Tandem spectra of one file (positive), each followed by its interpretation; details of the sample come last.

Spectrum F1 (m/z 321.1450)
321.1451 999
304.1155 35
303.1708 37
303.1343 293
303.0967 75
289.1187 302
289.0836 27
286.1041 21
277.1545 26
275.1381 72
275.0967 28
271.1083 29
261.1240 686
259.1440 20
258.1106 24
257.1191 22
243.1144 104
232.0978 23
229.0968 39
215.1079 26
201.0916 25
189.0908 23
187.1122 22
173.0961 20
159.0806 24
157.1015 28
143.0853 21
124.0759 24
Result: The ion is C16H21N2O5+. Confidence 1.00. RT 189 s.
Fragment ions: m/z 321.1451 precursor; m/z 303.1343 C16H19N2O4+ (loss of H2O); m/z 289.1187 C15H17N2O4+ (loss of CH4O); m/z 271.1083 C15H15N2O3+ (loss of CH6O2); m/z 261.1240 C14H17N2O3+ (loss of C2H4O2); m/z 229.0968 C13H13N2O2+ (loss of C3H8O3); m/z 157.1015 C12H13+

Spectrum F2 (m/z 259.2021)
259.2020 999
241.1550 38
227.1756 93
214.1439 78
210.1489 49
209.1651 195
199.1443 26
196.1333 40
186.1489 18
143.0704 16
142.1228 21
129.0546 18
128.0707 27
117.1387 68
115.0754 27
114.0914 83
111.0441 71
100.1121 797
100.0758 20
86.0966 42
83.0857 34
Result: C13H27N2O3+; most likely C13H26N2O3 as [M+H]+. No structure assigned. Likely class: Fatty Acyls. Confidence 0.98. RT 189 s.
Fragment ions: m/z 259.2020 precursor; m/z 227.1756 C12H23N2O2+ (loss of CH4O); m/z 214.1439 C11H20NO3+ (loss of C2H7N); m/z 210.1489 C12H20NO2+ (loss of CH7NO); m/z 209.1651 C12H21N2O+ (loss of CH6O2); m/z 196.1333 C11H18NO2+ (loss of C2H9NO); m/z 117.1387 C6H17N2+; m/z 114.0914 C6H12NO+; m/z 111.0441 C6H7O2+; m/z 100.1121 C6H14N+; m/z 86.0966 C5H12N+; m/z 83.0857 C6H11+
Possible structures for C13H26N2O3 [M+H]+ (probability): 7-(6-aminohexylamino)-7-oxoheptanoic acid, NCCCCCCNC(=O)CCCCCC(=O)O (0.47); methyl 6-(6-aminohexylamino)-6-oxohexanoate, COC(=O)CCCCC(=O)NCCCCCCN (0.10); other (0.43)

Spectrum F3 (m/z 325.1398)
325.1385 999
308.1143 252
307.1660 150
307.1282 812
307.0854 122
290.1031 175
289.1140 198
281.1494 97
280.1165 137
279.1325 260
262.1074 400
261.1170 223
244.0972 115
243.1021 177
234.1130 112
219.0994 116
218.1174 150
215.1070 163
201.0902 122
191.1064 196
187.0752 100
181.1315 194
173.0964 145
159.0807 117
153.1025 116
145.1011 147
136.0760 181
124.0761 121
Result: The ion is C15H21N2O6+. Confidence 0.99. RT 189 s.
Fragment ions: m/z 325.1385 precursor; m/z 307.1282 C15H19N2O5+ (loss of H2O); m/z 290.1031 C15H16NO5+ (loss of H2O + NH3); m/z 281.1494 C14H21N2O4+ (loss of CO2); m/z 262.1074 C14H16NO4+ (loss of CH5NO2); m/z 244.0972 C14H14NO3+ (loss of CH7NO3); m/z 234.1130 C13H16NO3+ (loss of C2H5NO3); m/z 218.1174 C13H16NO2+; m/z 215.1070 C14H15O2+; m/z 191.1064 C12H15O2+; m/z 187.0752 C12H11O2+; m/z 173.0964 C12H13O+; m/z 159.0807 C11H11O+; m/z 153.1025 C8H13N2O+; m/z 145.1011 C11H13+; m/z 136.0760 C8H10NO+; m/z 124.0761 C7H10NO+

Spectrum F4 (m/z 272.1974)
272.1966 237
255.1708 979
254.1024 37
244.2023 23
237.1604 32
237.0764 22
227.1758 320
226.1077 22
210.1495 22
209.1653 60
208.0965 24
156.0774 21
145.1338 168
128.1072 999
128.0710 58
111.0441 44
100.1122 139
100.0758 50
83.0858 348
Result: The ion is C13H26N3O3+. Confidence 0.96. RT 190 s.
Fragment ions: m/z 272.1966 precursor; m/z 255.1708 C13H23N2O3+ (loss of NH3); m/z 227.1758 C12H23N2O2+ (loss of CH3NO); m/z 209.1653 C12H21N2O+ (loss of CH5NO2); m/z 145.1338 C7H17N2O+; m/z 128.1072 C7H14NO+; m/z 128.0710 C6H10NO2+; m/z 111.0441 C6H7O2+; m/z 100.1122 C6H14N+; m/z 100.0758 C5H10NO+; m/z 83.0858 C6H11+

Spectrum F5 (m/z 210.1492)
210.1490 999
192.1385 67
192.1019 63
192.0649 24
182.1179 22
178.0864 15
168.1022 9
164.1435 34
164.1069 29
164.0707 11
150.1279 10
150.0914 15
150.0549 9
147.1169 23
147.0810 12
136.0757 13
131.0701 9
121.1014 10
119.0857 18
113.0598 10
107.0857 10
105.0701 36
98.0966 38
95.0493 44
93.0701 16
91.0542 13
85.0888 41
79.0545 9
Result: The ion is C12H20NO2+. Confidence 1.00. RT 190 s.
Fragment ions: m/z 210.1490 precursor; m/z 192.1385 C12H18NO+ (loss of H2O); m/z 182.1179 C10H16NO2+ (loss of C2H4); m/z 168.1022 C9H14NO2+ (loss of C3H6); m/z 164.1435 C11H18N+ (loss of CH2O2); m/z 164.1069 C10H14NO+ (loss of C2H6O); m/z 150.1279 C10H16N+ (loss of C2H4O2); m/z 150.0914 C9H12NO+ (loss of C3H8O); m/z 147.1169 C11H15+ (loss of CH5NO2); m/z 147.0810 C10H11O+ (loss of C2H9NO); m/z 136.0757 C8H10NO+ (loss of C4H10O); m/z 121.1014 C9H13+ (loss of C3H7NO2); m/z 119.0857 C9H11+ (loss of C3H9NO2); m/z 113.0598 C6H9O2+ (loss of C6H11N); m/z 107.0857 C8H11+; m/z 105.0701 C8H9+; m/z 98.0966 C6H12N+; m/z 95.0493 C6H7O+; m/z 93.0701 C7H9+; m/z 91.0542 C7H7+; m/z 79.0545 C6H7+

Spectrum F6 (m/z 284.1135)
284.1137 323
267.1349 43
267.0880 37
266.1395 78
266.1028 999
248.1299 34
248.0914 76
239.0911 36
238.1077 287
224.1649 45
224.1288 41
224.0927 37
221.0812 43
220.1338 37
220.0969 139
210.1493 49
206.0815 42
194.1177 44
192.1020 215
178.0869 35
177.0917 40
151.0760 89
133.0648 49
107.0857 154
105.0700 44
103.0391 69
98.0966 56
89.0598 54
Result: C13H18NO6+; most likely C13H17NO6 as [M+H]+. No structure assigned. Confidence 0.94. RT 191 s.
Fragment ions: m/z 284.1137 precursor; m/z 266.1028 C13H16NO5+ (loss of H2O); m/z 248.0914 C13H14NO4+ (loss of 2 H2O); m/z 238.1077 C12H16NO4+ (loss of CH2O2); m/z 221.0812 C12H13O4+ (loss of CH5NO2); m/z 220.0969 C12H14NO3+ (loss of CH2O2 + H2O); m/z 206.0815 C11H12NO3+ (loss of C2H6O3); m/z 194.1177 C11H16NO2+ (loss of C2H2O4); m/z 192.1020 C11H14NO2+ (loss of C2H4O4); m/z 151.0760 C9H11O2+; m/z 133.0648 C9H9O+; m/z 107.0857 C8H11+; m/z 105.0700 C8H9+; m/z 103.0391 C4H7O3+; m/z 98.0966 C6H12N+; m/z 89.0598 C4H9O2+

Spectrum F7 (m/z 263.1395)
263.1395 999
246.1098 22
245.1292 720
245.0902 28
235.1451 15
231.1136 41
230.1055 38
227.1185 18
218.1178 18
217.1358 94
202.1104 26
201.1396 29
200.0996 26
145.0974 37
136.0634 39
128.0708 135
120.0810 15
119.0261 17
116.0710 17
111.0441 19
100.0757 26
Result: The ion is C14H19N2O3+. Confidence 1.00. RT 194 s.
Fragment ions: m/z 263.1395 precursor; m/z 245.1292 C14H17N2O2+ (loss of H2O); m/z 231.1136 C13H15N2O2+ (loss of CH4O); m/z 201.1396 C13H17N2+ (loss of CH2O3); m/z 145.0974 C6H13N2O2+; m/z 128.0708 C6H10NO2+

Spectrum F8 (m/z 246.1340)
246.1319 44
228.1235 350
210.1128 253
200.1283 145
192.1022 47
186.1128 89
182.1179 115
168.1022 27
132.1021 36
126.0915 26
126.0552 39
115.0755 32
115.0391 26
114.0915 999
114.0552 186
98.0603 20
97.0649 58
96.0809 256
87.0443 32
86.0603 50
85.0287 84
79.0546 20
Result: C11H20NO5+; most likely C11H19NO5 as [M+H]+. No structure assigned. Likely class: Fatty Acyls. Confidence 1.00. RT 194 s.
Fragment ions: m/z 246.1319 precursor; m/z 228.1235 C11H18NO4+ (loss of H2O); m/z 210.1128 C11H16NO3+ (loss of 2 H2O); m/z 200.1283 C10H18NO3+ (loss of CH2O2); m/z 192.1022 C11H14NO2+ (loss of 3 H2O); m/z 186.1128 C9H16NO3+ (loss of C2H4O2); m/z 182.1179 C10H16NO2+ (loss of CH2O2 + H2O); m/z 114.0915 C6H12NO+; m/z 114.0552 C5H8NO2+; m/z 97.0649 C6H9O+; m/z 96.0809 C6H10N+; m/z 86.0603 C4H8NO+; m/z 85.0287 C4H5O2+
Possible structures for C11H19NO5 [M+H]+ (probability): 6-(4-carboxybutanoylamino)hexanoic acid, O=C(O)CCCCCNC(=O)CCCC(=O)O (in silico) (0.19); other (0.81)

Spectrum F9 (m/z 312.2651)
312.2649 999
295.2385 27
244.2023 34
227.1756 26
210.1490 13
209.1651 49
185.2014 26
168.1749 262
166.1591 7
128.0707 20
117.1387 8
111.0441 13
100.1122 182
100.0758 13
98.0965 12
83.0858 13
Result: The ion is C17H34N3O2+. Confidence 0.97. RT 195 s.
Fragment ions: m/z 312.2649 precursor; m/z 295.2385 C17H31N2O2+ (loss of NH3); m/z 244.2023 C12H26N3O2+ (loss of C5H8); m/z 227.1756 C12H23N2O2+ (loss of C5H11N); m/z 210.1490 C12H20NO2+; m/z 209.1651 C12H21N2O+; m/z 185.2014 C11H25N2+; m/z 168.1749 C11H22N+; m/z 128.0707 C6H10NO2+; m/z 111.0441 C6H7O2+; m/z 100.1122 C6H14N+; m/z 100.0758 C5H10NO+; m/z 98.0965 C6H12N+; m/z 83.0858 C6H11+

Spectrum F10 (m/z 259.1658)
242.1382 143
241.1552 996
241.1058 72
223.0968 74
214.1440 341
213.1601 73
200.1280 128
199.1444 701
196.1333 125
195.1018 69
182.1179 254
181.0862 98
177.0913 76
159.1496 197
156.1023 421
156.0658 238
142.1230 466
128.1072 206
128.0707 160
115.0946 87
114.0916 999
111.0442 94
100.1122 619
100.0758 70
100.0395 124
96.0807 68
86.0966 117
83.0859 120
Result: C12H23N2O4+; most likely C12H22N2O4 as [M+H]+. No structure assigned. Confidence 0.94. RT 196 s.
Fragment ions: m/z 242.1382 C12H20NO4+ (loss of NH3); m/z 241.1552 C12H21N2O3+ (loss of H2O); m/z 214.1440 C11H20NO3+ (loss of CH3NO); m/z 213.1601 C11H21N2O2+ (loss of CH2O2); m/z 200.1280 C10H18NO3+ (loss of C2H5NO); m/z 199.1444 C10H19N2O2+ (loss of C2H4O2); m/z 196.1333 C11H18NO2+ (loss of CH5NO2); m/z 195.1018 C11H15O3+ (loss of CH8N2O); m/z 182.1179 C10H16NO2+ (loss of C2H7NO2); m/z 181.0862 C10H13O3+ (loss of C2H10N2O); m/z 177.0913 C11H13O2+ (loss of CH10N2O2); m/z 159.1496 C8H19N2O+; m/z 156.1023 C8H14NO2+; m/z 156.0658 C7H10NO3+; m/z 142.1230 C8H16NO+; m/z 128.1072 C7H14NO+; m/z 128.0707 C6H10NO2+; m/z 114.0916 C6H12NO+; m/z 111.0442 C6H7O2+; m/z 100.1122 C6H14N+; m/z 100.0758 C5H10NO+; m/z 100.0395 C4H6NO2+; m/z 96.0807 C6H10N+; m/z 86.0966 C5H12N+; m/z 83.0859 C6H11+
Possible structures for C12H22N2O4 [M+H]+ (probability): CC(=O)NCCCCCCNC(=O)CCC(=O)O (in silico) (0.17); other (0.83)

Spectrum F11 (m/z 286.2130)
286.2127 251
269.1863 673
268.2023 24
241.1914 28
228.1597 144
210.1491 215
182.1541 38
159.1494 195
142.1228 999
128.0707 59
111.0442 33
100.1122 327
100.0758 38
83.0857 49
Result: C14H28N3O3+; most likely C14H27N3O3 as [M+H]+. No structure assigned. Confidence 0.85. RT 196 s.
Fragment ions: m/z 286.2127 precursor; m/z 269.1863 C14H25N2O3+ (loss of NH3); m/z 228.1597 C12H22NO3+ (loss of C2H6N2); m/z 210.1491 C12H20NO2+ (loss of C2H8N2O); m/z 159.1494 C8H19N2O+; m/z 142.1228 C8H16NO+; m/z 128.0707 C6H10NO2+; m/z 100.1122 C6H14N+; m/z 83.0857 C6H11+
Possible structures for C14H27N3O3 [M+H]+ (probability): CC(=O)NCCCCCCNC(=O)CCCCC(N)=O (in silico) (0.19); other (0.81)

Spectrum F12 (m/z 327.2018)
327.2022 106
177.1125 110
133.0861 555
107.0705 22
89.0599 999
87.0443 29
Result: The ion is C14H31O8+. Confidence 1.00. RT 197 s.
Fragment ions: m/z 327.2022 precursor; m/z 177.1125 C8H17O4+; m/z 133.0861 C6H13O3+; m/z 89.0599 C4H9O2+

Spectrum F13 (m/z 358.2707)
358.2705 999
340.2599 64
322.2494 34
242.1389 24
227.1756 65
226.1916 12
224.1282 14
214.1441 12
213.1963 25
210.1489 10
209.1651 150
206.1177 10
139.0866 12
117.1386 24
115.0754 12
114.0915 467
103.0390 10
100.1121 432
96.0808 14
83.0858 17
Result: C18H36N3O4+; most likely C18H35N3O4 as [M+H]+. No structure assigned. Likely class: Fatty Acyls. Confidence 0.97. RT 197 s.
Fragment ions: m/z 358.2705 precursor; m/z 340.2599 C18H34N3O3+ (loss of H2O); m/z 322.2494 C18H32N3O2+ (loss of 2 H2O); m/z 242.1389 C12H20NO4+; m/z 227.1756 C12H23N2O2+; m/z 213.1963 C12H25N2O+; m/z 209.1651 C12H21N2O+; m/z 117.1386 C6H17N2+; m/z 114.0915 C6H12NO+; m/z 100.1121 C6H14N+
Possible structures for C18H35N3O4 [M+H]+ (probability): 6-[6-(6-aminohexanoylamino)hexanoylamino]hexanoic acid, NCCCCCC(=O)NCCCCCC(=O)NCCCCCC(=O)O (0.06); NCCCCCCNC(=O)CCCCC(=O)NCCCCCC(=O)O (in silico) (0.05); other (0.89)

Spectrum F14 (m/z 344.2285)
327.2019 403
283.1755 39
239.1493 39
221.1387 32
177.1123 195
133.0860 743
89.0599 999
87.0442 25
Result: C14H30O8, seen as [M+NH4]+; assigned to heptaethylene glycol, OCCOCCOCCOCCOCCOCCOCCO. Likely class: Organooxygen compounds. Confidence 0.96. RT 198 s.
Fragment ions: m/z 327.2019 C14H31O8+ (loss of NH3); m/z 177.1123 C8H17O4+ from *CCOCCOCCOCCO; m/z 133.0860 C6H13O3+ from *CCOCCOCCO; m/z 89.0599 C4H9O2+ from *CCOCCO
Possible structures for C14H30O8 [M+NH4]+ (probability): heptaethylene glycol, OCCOCCOCCOCCOCCOCCOCCO (0.96); other (0.04)

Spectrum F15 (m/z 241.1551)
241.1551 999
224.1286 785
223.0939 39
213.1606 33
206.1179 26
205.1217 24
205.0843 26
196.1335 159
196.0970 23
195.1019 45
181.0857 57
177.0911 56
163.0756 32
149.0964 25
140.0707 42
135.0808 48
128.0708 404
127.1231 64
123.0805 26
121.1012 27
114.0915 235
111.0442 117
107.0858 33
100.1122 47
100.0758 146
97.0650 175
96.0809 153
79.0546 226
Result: The ion is C12H21N2O3+. Confidence 0.97. May be an in-source fragment of F10. RT 198 s.
Fragment ions: m/z 241.1551 precursor; m/z 224.1286 C12H18NO3+ (loss of NH3); m/z 213.1606 C11H21N2O2+ (loss of CO); m/z 196.1335 C11H18NO2+ (loss of CH3NO); m/z 195.1019 C11H15O3+ (loss of CH6N2); m/z 181.0857 C10H13O3+ (loss of C2H8N2); m/z 177.0911 C11H13O2+ (loss of CH8N2O); m/z 163.0756 C10H11O2+ (loss of C2H10N2O); m/z 140.0707 C7H10NO2+; m/z 135.0808 C9H11O+; m/z 128.0708 C6H10NO2+; m/z 127.1231 C7H15N2+; m/z 114.0915 C6H12NO+; m/z 111.0442 C6H7O2+; m/z 107.0858 C8H11+; m/z 100.1122 C6H14N+; m/z 100.0758 C5H10NO+; m/z 97.0650 C6H9O+; m/z 96.0809 C6H10N+; m/z 79.0546 C6H7+

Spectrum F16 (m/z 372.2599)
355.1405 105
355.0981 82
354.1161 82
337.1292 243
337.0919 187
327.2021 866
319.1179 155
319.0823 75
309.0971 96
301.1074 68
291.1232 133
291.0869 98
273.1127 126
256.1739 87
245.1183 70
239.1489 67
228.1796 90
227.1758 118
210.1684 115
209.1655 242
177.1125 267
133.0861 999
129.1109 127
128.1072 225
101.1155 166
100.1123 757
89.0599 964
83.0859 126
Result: The ion is C16H38NO8+. Likely class: Organooxygen compounds. Confidence 0.96. RT 199 s.
Fragment ions: m/z 327.2021 C14H31O8+ (loss of C2H7N); m/z 239.1489 C10H23O6+; m/z 177.1125 C8H17O4+; m/z 133.0861 C6H13O3+; m/z 89.0599 C4H9O2+; m/z 83.0859 C6H11+

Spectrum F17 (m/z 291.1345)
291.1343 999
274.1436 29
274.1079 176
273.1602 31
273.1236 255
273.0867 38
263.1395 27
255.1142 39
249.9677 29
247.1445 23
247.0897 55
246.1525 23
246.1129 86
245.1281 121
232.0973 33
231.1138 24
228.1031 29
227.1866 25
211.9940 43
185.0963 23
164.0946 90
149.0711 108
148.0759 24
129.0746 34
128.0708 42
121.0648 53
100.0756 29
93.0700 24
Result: The ion is C15H19N2O4+. Confidence 0.96. RT 201 s.
Fragment ions: m/z 291.1343 precursor; m/z 274.1079 C15H16NO4+ (loss of NH3); m/z 273.1236 C15H17N2O3+ (loss of H2O); m/z 263.1395 C14H19N2O3+ (loss of CO); m/z 247.1445 C14H19N2O2+ (loss of CO2); m/z 246.1129 C14H16NO3+ (loss of CH3NO); m/z 245.1281 C14H17N2O2+ (loss of CH2O2); m/z 232.0973 C13H14NO3+ (loss of C2H5NO); m/z 231.1138 C13H15N2O2+ (loss of C2H4O2); m/z 228.1031 C14H14NO2+ (loss of CH5NO2); m/z 185.0963 C13H13O+; m/z 164.0946 C9H12N2O+•; m/z 149.0711 C8H9N2O+; m/z 148.0759 C9H10NO+; m/z 128.0708 C6H10NO2+; m/z 121.0648 C8H9O+; m/z 100.0756 C5H10NO+; m/z 93.0700 C7H9+

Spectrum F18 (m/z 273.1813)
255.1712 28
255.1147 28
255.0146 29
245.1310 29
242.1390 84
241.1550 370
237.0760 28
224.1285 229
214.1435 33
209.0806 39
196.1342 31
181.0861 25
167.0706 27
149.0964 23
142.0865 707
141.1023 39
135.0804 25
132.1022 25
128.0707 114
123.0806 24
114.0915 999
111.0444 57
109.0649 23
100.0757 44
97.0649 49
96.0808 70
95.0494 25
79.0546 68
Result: C13H25N2O4+; most likely C13H24N2O4 as [M+H]+. No structure assigned. Confidence 0.97. RT 204 s.
Fragment ions: m/z 242.1390 C12H20NO4+ (loss of CH5N); m/z 241.1550 C12H21N2O3+ (loss of CH4O); m/z 224.1285 C12H18NO3+ (loss of CH7NO); m/z 142.0865 C7H12NO2+; m/z 128.0707 C6H10NO2+; m/z 114.0915 C6H12NO+; m/z 111.0444 C6H7O2+; m/z 100.0757 C5H10NO+; m/z 97.0649 C6H9O+; m/z 96.0808 C6H10N+; m/z 79.0546 C6H7+

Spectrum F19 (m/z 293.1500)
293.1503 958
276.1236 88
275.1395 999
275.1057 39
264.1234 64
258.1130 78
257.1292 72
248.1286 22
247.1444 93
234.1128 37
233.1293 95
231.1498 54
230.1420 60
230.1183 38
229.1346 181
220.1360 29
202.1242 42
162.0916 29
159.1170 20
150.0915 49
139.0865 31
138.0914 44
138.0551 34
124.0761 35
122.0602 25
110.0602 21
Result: The ion is C15H21N2O4+. Confidence 1.00. RT 207 s.
Fragment ions: m/z 293.1503 precursor; m/z 276.1236 C15H18NO4+ (loss of NH3); m/z 275.1395 C15H19N2O3+ (loss of H2O); m/z 264.1234 C14H18NO4+ (loss of CH3N); m/z 258.1130 C15H16NO3+ (loss of H2O + NH3); m/z 257.1292 C15H17N2O2+ (loss of 2 H2O); m/z 247.1444 C14H19N2O2+ (loss of CH2O2); m/z 233.1293 C13H17N2O2+ (loss of C2H4O2); m/z 231.1498 C14H19N2O+ (loss of CH2O3); m/z 229.1346 C14H17N2O+ (loss of CH2O2 + H2O); m/z 150.0915 C9H12NO+; m/z 138.0914 C8H12NO+

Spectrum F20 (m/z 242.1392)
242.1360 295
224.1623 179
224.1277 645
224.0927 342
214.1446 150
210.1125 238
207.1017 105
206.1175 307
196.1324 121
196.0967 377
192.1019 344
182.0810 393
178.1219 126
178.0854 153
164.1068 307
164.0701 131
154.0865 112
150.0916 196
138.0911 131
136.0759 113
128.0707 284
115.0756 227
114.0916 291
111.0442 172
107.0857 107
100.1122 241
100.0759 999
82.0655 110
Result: The ion is C12H20NO4+. Confidence 1.00. RT 209 s.
Fragment ions: m/z 224.1277 C12H18NO3+ (loss of H2O); m/z 214.1446 C11H20NO3+ (loss of CO); m/z 210.1125 C11H16NO3+ (loss of CH4O); m/z 207.1017 C12H15O3+ (loss of H2O + NH3); m/z 206.1175 C12H16NO2+ (loss of 2 H2O); m/z 196.0967 C10H14NO3+ (loss of C2H6O); m/z 192.1019 C11H14NO2+ (loss of CH6O2); m/z 182.0810 C9H12NO3+ (loss of C3H8O); m/z 178.1219 C11H16NO+ (loss of CH2O2 + H2O); m/z 164.1068 C10H14NO+ (loss of C2H6O3); m/z 164.0701 C9H10NO2+ (loss of C3H10O2); m/z 154.0865 C8H12NO2+ (loss of C4H8O2); m/z 150.0916 C9H12NO+ (loss of C3H8O3); m/z 138.0911 C8H12NO+; m/z 136.0759 C8H10NO+; m/z 128.0707 C6H10NO2+; m/z 115.0756 C6H11O2+; m/z 114.0916 C6H12NO+; m/z 111.0442 C6H7O2+; m/z 107.0857 C8H11+; m/z 100.1122 C6H14N+; m/z 100.0759 C5H10NO+; m/z 82.0655 C5H8N+

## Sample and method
Source given for the study: environmental samples
Mass spectrometer: Q Exactive
Extract: PPL solid-phase extraction, methanol eluate
Material: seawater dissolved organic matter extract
Setting: dark incubation experiment
Title: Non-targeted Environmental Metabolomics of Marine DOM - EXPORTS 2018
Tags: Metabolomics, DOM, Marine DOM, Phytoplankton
